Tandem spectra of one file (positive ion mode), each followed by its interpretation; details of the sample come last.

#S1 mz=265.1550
265.1550[100.0] = precursor
165.1026[23.5] = C9H13N2O+ (C5H8O2 lost)
101.0599[5.9] = C5H9O2+ (C9H12N2O lost)
55.0548[4.5] = C4H7+
166.1058[2.3]
166.0866[2.1] = C9H12NO2+ (C5H9NO lost)
122.0715[1.8]
83.0493[1.3] = C5H7O+ (C9H14N2O2 lost)
123.0920[1.1] = C7H11N2+ (C7H10O3 lost)
169.0862[0.7]
Result: Ion formula C14H21N2O3+; adduct and structure open. RT = 55 s

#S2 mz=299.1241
222.0764[100.0] = C11H12NO4+ (C2H7NO2 lost)
264.0869[86.4] = C13H14NO5+ (H2O + NH3 lost)
194.0818[50.5] = C10H12NO3+ (C3H7NO3 lost)
246.0762[44.6] = C13H12NO4+ (2 H2O + NH3 lost)
221.0923[40.7] = C11H13N2O3+ (C2H6O3 lost)
239.1029[39.1] = C11H15N2O4+ (C2H4O2 lost)
178.0866[27.0] = C10H12NO2+ (C3H7NO4 lost)
236.0919[24.3] = C12H14NO4+ (CH5NO2 lost)
87.0442[17.0] = C4H7O2+
265.0905[12.4]
223.0798[12.2]
196.0974[10.6] = C10H14NO3+ (C3H5NO3 lost)
204.0660[8.5] = C11H10NO3+ (C2H9NO3 lost)
160.0757[7.2] = C10H10NO+ (C3H9NO5 lost)
203.0819[7.0] = C11H11N2O2+ (C2H8O4 lost)
148.0760[6.9] = C9H10NO+ (C4H9NO5 lost)
160.0397[6.4] = C9H6NO2+ (C4H13NO4 lost)
263.1028[6.0] = C13H15N2O4+ (2 H2O lost)
Result: Tentative composition C13H19N2O6+. RT = 57 s.
Structure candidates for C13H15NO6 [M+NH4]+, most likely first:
- O=C(O)CCc1cc(O)c2n(c1=O)C(C(=O)O)CCC2, p=16%
- not listed, p=84%

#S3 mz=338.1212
338.1214[100.0] = precursor
320.1110[20.7] = C14H19NNaO6+ (H2O lost)
272.0897[9.3]
302.1001[4.5]
321.1143[4.3]
260.0899[4.1] = C12H15NNaO4+ (C2H6O3 lost)
110.0603[3.9] = C6H8NO+
140.0710[2.1] = C7H10NO2+ (C7H11NaO5 lost)
290.1008[1.9] = C13H17NNaO5+ (CH4O2 lost)
239.1029[1.9]
84.0810[1.8] = C5H10N+
120.0811[1.4] = C8H10N+
55.0548[1.2] = C4H7+
101.0598[1.2] = C5H9O2+
130.1227[1.1] = C7H16NO+
321.1448[1.0]
273.0930[1.0]
83.0494[1.0] = C5H7O+
Result: C14H21NNaO7+; most likely C14H21NO7 as [M+Na]+. No structure assigned. RT = 61 s

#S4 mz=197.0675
197.0676[100.0] = precursor
140.0459[39.6] = C5H6N3O2+ (C2H3NO lost)
153.1025[15.6]
179.0819[13.3]
158.0563[7.3] = C5H8N3O3+ (C2HN lost)
152.0708[6.2]
161.0711[3.7]
97.0762[3.4] = C5H9N2+ (C2N2O3 lost)
179.1181[3.3]
151.0392[2.5]
170.0816[2.5]
149.0713[2.5]
141.0491[2.5]
151.0867[2.0]
136.0761[2.0]
85.0286[1.8] = C4H5O2+ (C3H4N4O lost)
180.0660[1.7]
95.0493[1.6]
Result: C7H9N4O3+; most likely C7H8N4O3 as [M+H]+. No structure assigned. RT = 57 s.
Structure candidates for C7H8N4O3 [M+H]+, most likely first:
- 1,7-dimethyluric acid, Cn1c(=O)[nH]c2[nH]c(=O)n(C)c2c1=O, p=27%
- 1,9-dimethyluric acid, Cn1c(=O)[nH]c2c([nH]c(=O)n2C)c1=O, p=4%
- 1,3-dimethyluric acid, Cn1c(=O)c2[nH]c(=O)[nH]c2n(C)c1=O, p=4%
- not listed, p=65%

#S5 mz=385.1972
385.1972[100.0] = precursor
223.1079[10.2] = C11H15N2O3+ (C7H14O4 lost)
285.1449[3.7] = C13H21N2O5+ (C5H8O2 lost)
101.0598[3.1] = C5H9O2+
324.1678[2.6] = C16H24N2O5+•
325.1745[2.4]
219.1127[1.8] = C12H15N2O2+ (C6H14O5 lost)
224.1167[1.7] = C11H16N2O3+•
367.1870[1.7] = C18H27N2O6+ (H2O lost)
116.0708[1.6] = C5H10NO2+
123.0555[1.4] = C6H7N2O+
70.0654[1.2] = C4H8N+
72.0810[1.1] = C4H10N+
55.0548[1.1] = C4H7+
277.1551[1.0] = C15H21N2O3+ (C3H8O4 lost)
190.0869[1.0] = C11H12NO2+ (C7H17NO5 lost)
267.1342[1.0] = C13H19N2O4+ (C5H10O3 lost)
207.1134[0.9] = C11H15N2O2+ (C7H14O5 lost)
Result: Tentative composition C18H29N2O7+. RT = 62 s

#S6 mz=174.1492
174.1492[100.0] = precursor
87.0442[70.2] = C4H7O2+ (C5H13N lost)
86.0602[29.9] = C4H8NO+ (C5H12O lost)
88.1122[23.4] = C5H14N+ (C4H6O2 lost)
156.1384[10.4] = C9H18NO+ (H2O lost)
97.0650[9.0] = C6H9O+ (C3H11NO lost)
71.0859[7.3] = C5H11+ (C4H9NO2 lost)
139.0756[6.9]
111.0808[5.1] = C7H11O+ (C2H9NO lost)
88.0476[4.7]
156.1020[4.6]
128.1072[4.3] = C7H14NO+ (C2H6O lost)
106.9922[3.8]
95.0857[3.7] = C7H11+ (C2H9NO2 lost)
115.0755[3.7] = C6H11O2+ (C3H9N lost)
125.0031[3.6]
99.0442[3.6]
93.0700[3.6] = C7H9+ (C2H11NO2 lost)
Result: C9H20NO2+; most likely C9H19NO2 as [M+H]+. No structure assigned. RT = 57 s.
Structure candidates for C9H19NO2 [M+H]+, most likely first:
- 4-(pentylamino)butanoic acid, CCCCCNCCCC(=O)O, p=37%
- 4-(3-methylbutylamino)butanoic acid, CC(C)CCNCCCC(=O)O, p=5%
- 4-(2-methylbutylamino)butanoic acid, CCC(C)CNCCCC(=O)O, p=4%
- not listed, p=54%

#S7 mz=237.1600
237.1600[100.0] = precursor
137.1078[82.2] = C8H13N2+ (C5H8O2 lost)
101.0599[79.2] = C5H9O2+ (C8H12N2 lost)
138.0554[42.7] = C7H8NO2+ (C6H13N lost)
55.0548[42.5] = C4H7+ (C9H14N2O2 lost)
83.0493[13.3] = C5H7O+ (C8H14N2O lost)
121.0651[7.1] = C8H9O+ (C5H12N2O lost)
138.1110[7.0]
59.0497[6.2] = C3H7O+ (C10H14N2O lost)
102.0632[3.7]
Result: Ion formula C13H21N2O2+; adduct and structure open. RT = 56 s

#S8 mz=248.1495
154.0866[100.0] = C8H12NO2+ (C3H10O3 lost)
112.0759[85.1] = C6H10NO+ (C5H12O4 lost)
155.1068[60.4] = C9H15O2+ (C2H7NO3 lost)
172.0972[55.3] = C8H14NO3+ (C3H8O2 lost)
101.0599[54.3] = C5H9O2+ (C6H13NO3 lost)
144.1023[53.9] = C7H14NO2+ (C4H8O3 lost)
167.1070[51.6] = C10H15O2+ (CH7NO3 lost)
197.1178[49.3]
186.1129[47.3] = C9H16NO3+ (C2H6O2 lost)
109.0651[46.9] = C7H9O+ (C4H13NO4 lost)
215.0921[43.1]
185.1176[39.7] = C10H17O3+ (CH5NO2 lost)
149.1077[38.9]
204.1236[38.2] = C9H18NO4+ (C2H4O lost)
142.0865[37.7] = C7H12NO2+ (C4H10O3 lost)
155.0706[34.8] = C8H11O3+ (C3H11NO2 lost)
86.0966[31.4] = C5H12N+ (C6H10O5 lost)
176.0708[29.4]
Result: C11H22NO5+; most likely C11H21NO5 as [M+H]+. No structure assigned. RT = 49 s

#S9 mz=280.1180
234.1127[100.0] = C13H16NO3+ (CH2O2 lost)
204.1024[91.1] = C12H14NO2+ (C2H4O3 lost)
176.1073[69.4] = C11H14NO+ (C3H4O4 lost)
206.1180[35.2] = C12H16NO2+ (C2H2O3 lost)
252.1233[32.1] = C13H18NO4+ (CO lost)
222.1127[28.3] = C12H16NO3+ (C2H2O2 lost)
262.1076[22.7] = C14H16NO4+ (H2O lost)
101.0599[16.1] = C5H9O2+ (C9H9NO3 lost)
188.1075[16.1] = C12H14NO+ (C2H4O4 lost)
216.1022[15.9] = C13H14NO2+ (CH2O2 + H2O lost)
235.1162[15.0]
178.1230[12.4] = C11H16NO+ (C3H2O4 lost)
280.1176[12.2] = precursor
120.0811[12.0] = C8H10N+ (C6H8O5 lost)
205.1058[11.3]
177.1028[9.7]
177.1110[9.5]
134.0604[8.2] = C8H8NO+ (C6H10O4 lost)
Result: Tentative composition C14H18NO5+. RT = 60 s

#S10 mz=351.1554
351.1554[100.0] = precursor
333.1450[80.1] = C17H21N2O5+ (H2O lost)
334.1484[18.3]
84.0811[10.6] = C5H10N+
86.0967[8.4] = C5H12N+
70.0655[8.2] = C4H8N+
136.0760[6.8] = C8H10NO+
101.0599[6.8] = C5H9O2+
91.8916[5.6]
267.1346[5.4] = C13H19N2O4+ (C4H4O2 lost)
251.1023[5.4] = C12H15N2O4+ (C5H8O2 lost)
120.0810[5.1] = C8H10N+
191.1181[5.1] = C11H15N2O+ (C6H8O5 lost)
254.0716[4.4]
55.0548[4.2] = C4H7+
233.0926[4.2] = C12H13N2O3+ (C5H10O3 lost)
164.0707[4.1] = C9H10NO2+ (C8H13NO4 lost)
126.0552[3.8] = C6H8NO2+
Result: Tentative composition C17H23N2O6+. RT = 51 s

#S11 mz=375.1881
86.0966[100.0] = C5H12N+
132.1024[62.4] = C6H14NO2+
375.1859[57.2] = precursor
102.0551[39.0] = C4H8NO2+
199.0721[29.0] = C8H11N2O4+ (C7H16N2O3 lost)
226.0823[27.3] = C9H12N3O4+ (C6H15NO3 lost)
244.0932[26.3] = C9H14N3O5+ (C6H13NO2 lost)
181.0608[21.8] = C8H9N2O3+ (C7H18N2O4 lost)
84.0446[21.7] = C4H6NO+
216.0980[20.7] = C8H14N3O4+ (C7H13NO3 lost)
242.0483[18.1]
88.0395[16.0] = C3H6NO2+
135.0558[15.4] = C7H7N2O+
84.0810[14.8] = C5H10N+
227.0664[14.8] = C9H11N2O5+ (C6H16N2O2 lost)
130.0867[13.5] = C6H12NO2+
197.1288[13.2] = C10H17N2O2+ (C5H10N2O5 lost)
116.0705[11.6] = C5H10NO2+
Result: C15H27N4O7+; most likely C15H26N4O7 as [M+H]+. No structure assigned. RT = 60 s.
Structure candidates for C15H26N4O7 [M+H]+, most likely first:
- Asn-Glu-Ile, CCC(C)C(NC(=O)C(CCC(=O)O)NC(=O)C(N)CC(N)=O)C(=O)O, p=9%
- Asn-Glu-Leu, CC(C)CC(NC(=O)C(CCC(=O)O)NC(=O)C(N)CC(N)=O)C(=O)O, p=6%
- not listed, p=85%

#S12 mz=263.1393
263.1393[100.0] = precursor
163.0867[27.9] = C9H11N2O+ (C5H8O2 lost)
101.0599[10.1] = C5H9O2+ (C9H10N2O lost)
55.0548[8.5] = C4H7+
145.0764[3.3] = C9H9N2+ (C5H10O3 lost)
122.0716[3.2]
83.0494[2.9] = C5H7O+ (C9H12N2O2 lost)
164.0902[2.5]
59.0496[1.2] = C3H7O+
147.0920[1.2] = C9H11N2+ (C5H8O3 lost)
229.1077[1.0]
81.0337[1.0]
183.1022[1.0]
152.0320[0.9]
245.1290[0.9]
112.0758[0.9]
247.1083[0.9]
Result: Tentative composition C14H19N2O3+. RT = 50 s

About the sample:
Organism or sample type: Homo sapiens
Mass spectrometer: Q Exactive
Study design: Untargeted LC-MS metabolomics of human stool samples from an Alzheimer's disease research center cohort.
Run details: material: stool
Dataset: U19 Stanford ADRC Samples
Keywords: metabolomics, stool samples
